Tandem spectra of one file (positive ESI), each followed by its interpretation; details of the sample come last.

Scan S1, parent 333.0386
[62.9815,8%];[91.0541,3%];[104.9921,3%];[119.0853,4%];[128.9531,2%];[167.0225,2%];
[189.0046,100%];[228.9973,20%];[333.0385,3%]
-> Unknown. RT 10.8 min. Collision energy 35.

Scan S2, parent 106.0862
[42.0337,29%] "C2H4N+ loss of C2H8O2";[44.0493,62%] "C2H6N+ loss of C2H6O2";[45.0333,52%] "C2H5O+ loss of C2H7NO";[57.0279,6%];[58.0649,7%];[70.0649,100%] "C4H8N+ loss of 2 H2O";
[88.0754,81%] "C4H10NO+ loss of H2O";[106.0860,73%] "precursor"
-> Neutral formula C4H11NO2 ([M+H]+); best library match Diethanolamine, SMILES OCCNCCO. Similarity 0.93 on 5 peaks. RT 10.8 min. Collision energy 35.

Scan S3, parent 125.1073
[41.0384,5%] "C3H5+ loss of C4H8N2";[42.0265,2%];[42.0337,6%] "C2H4N+ loss of C5H9N";[49.9963,3%];[57.0697,16%] "C4H9+ loss of C3H4N2";[69.0445,31%] "C3H5N2+ loss of C4H8";
[93.0477,3%];[95.0604,4%] "C5H7N2+ loss of C2H6";[101.1172,3%];[109.0758,19%] "C6H9N2+ loss of CH4";[110.0836,20%];[125.1071,100%] "precursor"
-> Composition C7H13N2+; not identified further. Class: Azoles. (p = 1.00). RT 10.8 min. Collision energy 35.

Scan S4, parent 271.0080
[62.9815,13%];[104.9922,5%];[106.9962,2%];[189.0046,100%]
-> No annotation. RT 10.8 min. Collision energy 35.

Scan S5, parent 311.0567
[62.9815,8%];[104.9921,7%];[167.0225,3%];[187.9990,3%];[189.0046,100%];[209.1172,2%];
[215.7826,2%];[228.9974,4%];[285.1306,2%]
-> Unassigned. RT 10.8 min. Collision energy 35.

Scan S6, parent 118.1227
[44.0493,2%];[58.0649,11%] "C3H8N+ loss of C3H8O";[59.0728,4%];[74.0598,3%];[86.0962,100%] "C5H12N+ loss of CH4O";[100.1119,3%];
[101.1196,3%];[118.1223,16%] "precursor"
-> Composition C6H16NO+; not identified further. (p = 1.00). RT 10.8 min. Collision energy 35.

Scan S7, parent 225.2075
[44.0493,10%] "C2H6N+";[70.0649,37%] "C4H8N+";[82.0649,5%] "C5H8N+";[96.0805,100%] "C6H10N+";[98.0962,2%];[101.0082,2%];
[113.1071,4%];[139.1227,6%] "C8H15N2+ loss of C4H10N2";[208.1805,6%] "C12H22N3+ loss of NH3";[209.9081,2%];[225.2077,7%] "precursor"
-> Likely formula C12H24N4 ([M+H]+, ion C12H25N4+). (p = 0.91). RT 10.8 min. Collision energy 35.
Ranked candidates for C12H24N4 [M+H]+: CC1CC2NC(C)NC3NC(C)CC(N1)C23 0.19; 5,12-dimethyl-1,4,8,11-tetrazacyclotetradeca-4,11-diene, CC1=NCCNCCC(C)=NCCNCC1 0.08; CC1CC2NC(C)CC3NC(C)CC(N1)N32 0.07; not listed 0.66

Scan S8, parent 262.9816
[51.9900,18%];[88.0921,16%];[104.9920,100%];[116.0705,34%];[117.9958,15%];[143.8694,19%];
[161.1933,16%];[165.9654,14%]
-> Unassigned. RT 10.8 min. Collision energy 35.

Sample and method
Organism: Homo sapiens
Instrument: Thermo Orbitrap Fusion Lumos Tribrid
This injection: method: HILIC positive mode; material: CAR-T cells; health: leukemia, short-term responder to CD19 CAR T therapy; treatment: rapamycin (mTOR inhibitor); outcome: Short term responders
Project: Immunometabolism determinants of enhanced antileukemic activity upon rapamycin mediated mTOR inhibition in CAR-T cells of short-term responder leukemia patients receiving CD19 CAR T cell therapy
